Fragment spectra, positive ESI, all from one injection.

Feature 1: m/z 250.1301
high, above 30% of base peak: 250.1301 [C11H16N5O2+ precursor]
mid, 10-30%: 232.1195 [C11H14N5O+]
low, below 10%: 55.0547 [C4H7+], 57.9533, 61.0367, 84.9597, 91.8917, 101.0598 [C5H9O2+], 120.0813 [C8H10N+], 123.0805 [C8H11O+], 143.0703, 153.0913, 157.2024, 162.1027 [C9H12N3+], 168.9225, 188.1057, 189.1138 [C10H13N4+], 204.1246 [C10H14N5+], 215.0918, 226.9228, 233.1219
Annotation: Ion formula probably C11H16N5O2+. Confidence 0.64. Retention 1.9 min.

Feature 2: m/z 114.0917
high, above 30% of base peak: 69.0703 [C5H9+], 114.0916 [C6H12NO+ precursor]
mid, 10-30%: 72.9375, 73.0651 [C4H9O+]
low, below 10%: 55.0548 [C4H7+], 55.9349, 67.0546, 68.0499 [C4H6N+], 69.0451, 70.0655 [C4H8N+], 72.0811 [C4H10N+], 79.0545 [C6H7+], 86.0603 [C4H8NO+], 90.9478, 96.0444, 96.0808 [C6H10N+], 97.0649 [C6H9O+]
Annotation: Composition C6H12NO+; not identified further. Confidence 1.00. Retention 1.3 min.

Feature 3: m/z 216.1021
high, above 30% of base peak: 121.0651 [C8H9O+]
mid, 10-30%: 96.0445 [C5H6NO+], 216.1022 [C13H14NO2+ precursor]
low, below 10%: 72.0811, 93.0701, 111.0807, 122.0683, 135.0808, 181.0863, 198.0767, 198.1131
Annotation: Composition C13H14NO2+; not identified further. Confidence 1.00. Retention 0.9 min.

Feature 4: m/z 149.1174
high, above 30% of base peak: 59.0496 [C3H7O+], 73.0651 [C4H9O+], 128.0195
mid, 10-30%: 100.0245, 105.0337, 123.0807
low, below 10%: 57.0340, 74.0685, 82.0140, 86.9927, 95.0856, 104.0530, 105.0036, 105.0700, 105.9632, 107.0857, 110.0089, 130.9667, 146.0302
Annotation: C7H17O3+; most likely C7H16O3 as [M+H]+. No structure assigned. Confidence 0.98. Retention 1.8 min.

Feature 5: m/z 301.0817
high, above 30% of base peak: 283.0716 [C15H11N2O4+], 301.0820 [C15H13N2O5+ precursor]
mid, 10-30%: 89.0598, 103.0391 [C4H7O3+], 284.0749
low, below 10%: 68.9198, 78.9566, 79.9713, 81.9894, 87.0441 [C4H7O2+], 116.0709, 133.0863, 142.0867, 159.1167, 186.8648, 231.2693, 246.7915, 255.0771 [C14H11N2O3+]
Annotation: C15H13N2O5+; most likely C15H12N2O5 as [M+H]+. No structure assigned. Confidence 0.93. Retention 1.6 min.
Ranked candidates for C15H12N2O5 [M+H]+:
- CN(C)c1ccc2nc3c(C(=O)O)cc(=O)c(O)c-3oc2c1, p=43%
- something else, p=57%

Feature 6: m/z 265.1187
high, above 30% of base peak: 247.1080 [C13H15N2O3+]
mid, 10-30%: 96.0445 [C5H6NO+], 122.0716, 232.0848 [C12H12N2O3+•], 248.1122, 265.1179 [C13H17N2O4+ precursor]
low, below 10%: 83.0494, 87.0441, 88.0394 [C3H6NO2+], 90.0551 [C3H8NO2+], 101.0600, 105.0701 [C8H9+], 134.0968, 144.0483, 153.0408, 166.0866, 218.1053, 219.1129 [C12H15N2O2+], 221.1288, 233.0885, 248.1285
Annotation: C13H17N2O4+; most likely C13H16N2O4 as [M+H]+. No structure assigned. Confidence 0.75. Retention 0.7 min.
Ranked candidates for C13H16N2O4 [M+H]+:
- COc1cc2c(cc1O)NC(O)C1CCCN1C2=O, p=19%
- Cc1c(CO)c2c(n1C)C(=O)C=C(NCCO)C2=O, p=5%
- something else, p=76%

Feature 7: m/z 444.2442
high, above 30% of base peak: 97.0286 [C5H5O2+], 111.0443 [C6H7O2+], 155.0705 [C8H11O3+], 173.0812 [C8H13O4+]
mid, 10-30%: 75.0443 [C3H7O2+], 81.0337 [C5H5O+], 95.0493 [C6H7O+], 99.0442 [C5H7O2+], 113.0601 [C6H9O2+], 127.0756 [C7H11O2+], 141.0551 [C7H9O3+], 187.0970 [C9H15O4+], 205.1073 [C9H17O5+]
low, below 10%: 56.0728, 70.0655, 71.0494 [C4H7O+], 72.0812, 87.0441 [C4H7O2+], 101.0598 [C5H9O2+], 107.9482, 109.0287 [C6H5O2+], 114.0568, 125.0600 [C7H9O2+], 156.0738, 171.8738, 174.0843, 209.7880, 229.1544, 400.1393, 405.7565, 419.9261
Annotation: C18H38NO11+; most likely C18H34O11 as [M+NH4]+. No structure assigned. Confidence 0.95. Retention 2.0 min.
Ranked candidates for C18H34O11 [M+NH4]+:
- COCC1OC(OC2C(COC)OC(O)C(OC)C2OC)C(OC)C(OC)C1O, p=27%
- COCC1OC(OC2C(CO)OC(O)C(OC)C2OC)C(OC)C(OC)C1OC, p=6%
- something else, p=67%

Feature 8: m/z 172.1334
high, above 30% of base peak: 98.0602 [C5H8NO+], 154.1230 [C9H16NO+]
mid, 10-30%: 126.0917 [C7H12NO+], 144.0812, 148.9773, 156.1022 [C8H14NO2+]
low, below 10%: 55.0548 [C4H7+], 69.0703 [C5H9+], 70.0655 [C4H8N+], 71.0495 [C4H7O+], 72.0448 [C3H6NO+], 81.0702 [C6H9+], 83.0858, 84.0810 [C5H10N+], 84.9599, 85.0650 [C5H9O+], 86.0966 [C5H12N+], 89.0711, 93.0701 [C7H9+], 95.0857 [C7H11+], 97.0649 [C6H9O+], 99.0635, 100.1122 [C6H14N+], 109.0649 [C7H9O+], 109.1015 [C8H13+], 111.0443, 111.0806 [C7H11O+], 125.0964 [C8H13O+], 127.0756 [C7H11O2+], 130.0867 [C6H12NO2+], 130.9666, 137.0601, 141.0552, 154.0866, 155.1265, 172.1334 [C9H18NO2+ precursor]
Annotation: C9H18NO2+; most likely C9H17NO2 as [M+H]+. No structure assigned. Confidence 0.85. Retention 2.0 min.
Ranked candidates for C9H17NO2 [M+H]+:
- gabapentin, NCC1(CC(=O)O)CCCCC1, p=14%
- something else, p=86%

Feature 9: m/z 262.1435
high, above 30% of base peak: 262.1440 [C15H20NO3+ precursor]
mid, 10-30%: 87.0442 [C4H7O2+], 169.0864 [C9H13O3+], 244.1335 [C15H18NO2+]
low, below 10%: 55.8938, 69.0703 [C5H9+], 81.0337 [C5H5O+], 82.0655 [C5H8N+], 84.0812 [C5H10N+], 95.9085, 101.0599 [C5H9O2+], 111.0807 [C7H11O+], 116.0535, 147.8589, 179.1061 [C11H15O2+], 209.1176 [C12H17O3+], 227.1277, 245.1182 [C15H17O3+]
Annotation: Ion formula probably C15H20NO3+. Confidence 0.87. Retention 1.8 min.

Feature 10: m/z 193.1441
high, above 30% of base peak: 59.0496 [C3H7O+], 135.0444
mid, 10-30%: 58.0656, 133.0651, 135.0808
low, below 10%: 57.0340 [C3H5O+], 60.0529, 83.0857, 87.0443, 89.0597 [C4H9O2+], 93.0701 [C7H9+], 95.0492, 101.0422, 105.0701 [C8H9+], 107.0494, 107.0857, 107.9600, 109.9587, 117.0912 [C6H13O2+], 121.0651, 123.0808, 126.1281, 133.1015, 138.0668, 141.9708, 147.0920, 148.0758, 149.0598, 149.0962, 161.0600, 170.9732, 175.0798, 175.0871, 175.1122, 176.0711
Annotation: C9H21O4+; most likely C9H20O4 as [M+H]+. No structure assigned. Class: Organooxygen compounds. Confidence 0.92. Retention 2.1 min.
Ranked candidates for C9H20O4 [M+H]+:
- 2-[2-(2-hydroxypropoxy)propoxy]propan-1-ol, CC(O)COC(C)COC(C)CO, p=34%
- 3-[3-(3-hydroxypropoxy)propoxy]propan-1-ol, OCCCOCCCOCCCO, p=28%
- 1-[2-(2-hydroxypropoxy)propoxy]propan-2-ol, CC(O)COCC(C)OCC(C)O, p=5%
- something else, p=33%

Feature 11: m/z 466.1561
high, above 30% of base peak: 69.0339 [C4H5O+], 87.0442 [C4H7O2+], 97.0286 [C5H5O2+], 115.0392 [C5H7O3+], 133.0499 [C5H9O4+], 155.0341 [C7H7O4+]
mid, 10-30%: 85.0286 [C4H5O2+], 137.0237 [C7H5O3+], 150.0764 [C5H12NO4+]
low, below 10%: 57.0340 [C3H5O+], 70.0373, 77.0297, 99.9395, 116.0426, 123.0443, 127.0395 [C6H7O3+], 134.0531, 145.0499 [C6H9O4+], 154.9207, 156.0374, 166.8947, 195.0418, 240.1126, 394.4175, 394.4427, 403.2328, 429.7563
Annotation: Composition C18H28NO13+; not identified further. Confidence 1.00. Retention 1.1 min.

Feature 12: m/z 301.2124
high, above 30% of base peak: 98.0602 [C5H8NO+], 180.1386 [C11H18NO+]
mid, 10-30%: 56.0500 [C3H6N+], 86.0602 [C4H8NO+], 95.0855 [C7H11+], 283.2020 [C15H27N2O3+], 284.2055
low, below 10%: 58.0862, 70.0655 [C4H8N+], 80.0402, 81.9562, 86.0965 [C5H12N+], 89.0598, 113.0597 [C6H9O2+], 116.0708 [C5H10NO2+], 133.0860, 137.0601 [C8H9O2+], 141.1027 [C7H13N2O+], 149.0602 [C9H9O2+], 180.1063, 181.1427, 183.1018 [C10H15O3+], 195.1410, 197.1637, 265.8281, 266.7268, 283.1750
Annotation: Composition C15H29N2O4+; not identified further. Confidence 0.99. Retention 1.7 min.

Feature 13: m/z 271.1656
high, above 30% of base peak: 271.1654 [C13H23N2O4+ precursor]
mid, 10-30%: 87.0442 [C4H7O2+], 116.0709 [C5H10NO2+], 235.1440 [C13H19N2O2+], 253.1546 [C13H21N2O3+]
low, below 10%: 70.0655 [C4H8N+], 72.0812 [C4H10N+], 81.0337 [C5H5O+], 84.9598, 89.0597 [C4H9O2+], 95.0857 [C7H11+], 103.0391 [C4H7O3+], 109.1015 [C8H13+], 111.0441 [C6H7O2+], 123.0442 [C7H7O2+], 128.1435 [C8H18N+], 129.1025 [C6H13N2O+], 133.0652 [C9H9O+], 133.0863 [C6H13O3+], 157.0976 [C7H13N2O2+], 163.1225 [C10H15N2+], 165.0550, 174.8999, 179.0706 [C10H11O3+], 179.0828, 183.0657 [C9H11O4+], 192.1386 [C12H18NO+], 198.0927, 205.1340 [C12H17N2O+], 219.1228, 220.9052, 223.1447 [C12H19N2O2+], 225.0763, 242.8715, 248.9014, 262.0766
Annotation: Ion formula probably C13H23N2O4+. Confidence 0.58. Retention 1.0 min.

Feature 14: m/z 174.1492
high, above 30% of base peak: 86.0966 [C5H12N+], 87.0442 [C4H7O2+], 115.0756 [C6H11O2+], 128.1073 [C7H14NO+], 174.1492 [C9H20NO2+ precursor]
mid, 10-30%: 70.0655 [C4H8N+], 72.0811 [C4H10N+], 97.0650 [C6H9O+], 101.0599 [C5H9O2+], 111.0807 [C7H11O+], 113.0712, 114.0553, 114.0916 [C6H12NO+], 116.0708 [C5H10NO2+], 118.0865 [C5H12NO2+], 128.0709, 129.1026, 131.1184, 139.0758, 156.1022, 156.1385 [C9H18NO+], 159.0766
low, below 10%: 59.0497 [C3H7O+], 60.0449 [C2H6NO+], 60.0562, 69.0703 [C5H9+], 71.0495 [C4H7O+], 86.0603 [C4H8NO+], 93.0700 [C7H9+], 100.0759 [C5H10NO+], 106.0500, 116.0790, 129.0549, 156.0659, 157.0861, 158.0813
Annotation: Composition C9H20NO2+; not identified further. Confidence 0.99. Retention 0.5 min.

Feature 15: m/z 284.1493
high, above 30% of base peak: 105.0700 [C8H9+], 266.1388 [C14H20NO4+]
mid, 10-30%: 134.0967 [C9H12N+], 248.1282 [C14H18NO3+], 266.1865, 267.1431, 284.1489 [C14H22NO5+ precursor]
low, below 10%: 69.0338, 70.0655 [C4H8N+], 73.0287, 81.0449, 81.0702, 89.0598 [C4H9O2+], 106.0732, 107.0604, 121.0654, 124.0874, 125.0710, 133.0863 [C6H13O3+], 142.0978, 146.0605, 178.8687, 188.0712 [C11H10NO2+], 195.1292, 248.1756
Annotation: C14H22NO5+; most likely C14H21NO5 as [M+H]+. No structure assigned. Confidence 0.95. Retention 0.9 min.
Ranked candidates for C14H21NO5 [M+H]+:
- 3,4,5,6-tetrahydroxy-2-(2-phenylethylamino)hexanal, O=CC(NCCc1ccccc1)C(O)C(O)C(O)CO, p=14%
- OCC1OC(O)(CNCCc2ccccc2)C(O)C1O (in silico), p=5%
- OC1COC(O)(CNCCc2ccccc2)C(O)C1O (in silico), p=5%
- OCC1(O)OC(CNCCc2ccccc2)C(O)C1O, p=3%
- something else, p=73%

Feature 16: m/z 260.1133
high, above 30% of base peak: 84.0446 [C4H6NO+], 85.0650 [C5H9O+], 86.0966 [C5H12N+], 130.0503 [C5H8NO3+], 197.1291, 214.1078 [C10H16NO4+], 243.1342
mid, 10-30%: 129.0661, 132.1023 [C6H14NO2+], 143.1183, 215.1111, 260.1133 [C11H18NO6+ precursor]
low, below 10%: 67.0547 [C5H7+], 69.0703, 96.0445, 102.0552 [C4H8NO2+], 131.0536, 168.1022 [C9H14NO2+], 169.1338, 171.1132, 198.1326, 216.0871, 225.1235, 242.1500
Annotation: C11H18NO6+; most likely C11H17NO6 as [M+H]+. No structure assigned. Class: Carboxylic acids and derivatives. Confidence 0.94. Retention 0.6 min.

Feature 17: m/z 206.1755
high, above 30% of base peak: 84.9599, 125.0964 [C8H13O+], 143.1071 [C8H15O2+]
mid, 10-30%: 85.0651 [C5H9O+], 87.0442 [C4H7O2+], 97.1014 [C7H13+], 107.0857 [C8H11+], 122.0967, 125.9866, 143.9972, 144.1106, 149.0602, 155.1068, 161.0599, 162.0552, 171.1019, 189.1123, 190.0867
low, below 10%: 58.0657, 71.0495 [C4H7O+], 76.0760, 95.0492 [C6H7O+], 97.0286, 99.0441 [C5H7O2+], 107.0492, 109.0652 [C7H9O+], 111.0443, 111.0807 [C7H11O+], 123.0805, 125.0596, 135.0916, 135.1798, 153.0908, 160.0064, 171.0658, 190.1228
Annotation: Composition C10H24NO3+; not identified further. Confidence 0.96. Retention 1.0 min.

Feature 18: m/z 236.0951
high, above 30% of base peak: 166.0536 [C5H12NO3S+], 172.0971 [C8H14NO3+]
mid, 10-30%: 56.0500 [C3H6N+], 74.0240 [C2H4NO2+], 126.0917 [C7H12NO+], 218.0929, 236.0923
low, below 10%: 55.0548, 70.0656, 71.0495, 75.0266 [C3H7S+], 81.0338 [C5H5O+], 86.0966 [C5H12N+], 101.0599 [C5H9O2+], 102.0551, 120.0811 [C8H10N+], 121.0650, 126.1280 [C8H16N+], 136.0764, 137.1079, 138.0919, 149.0271 [C5H9O3S+], 153.0410, 155.1069 [C9H15O2+], 158.1176, 167.0567, 173.1004, 190.0872, 191.1185, 192.0661, 192.1028, 217.0977, 218.0826, 218.1182, 219.0962, 220.0971
Annotation: Formula C9H17NO4S ([M+H]+), rings plus double bonds: 2. No structure assigned. Retention 0.6 min.

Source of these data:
Source: Homo sapiens
Mass spectrometer: Q Exactive
Study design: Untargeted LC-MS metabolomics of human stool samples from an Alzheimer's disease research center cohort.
Material: stool
Project: U19 Stanford ADRC Samples
Tags: metabolomics, stool samples
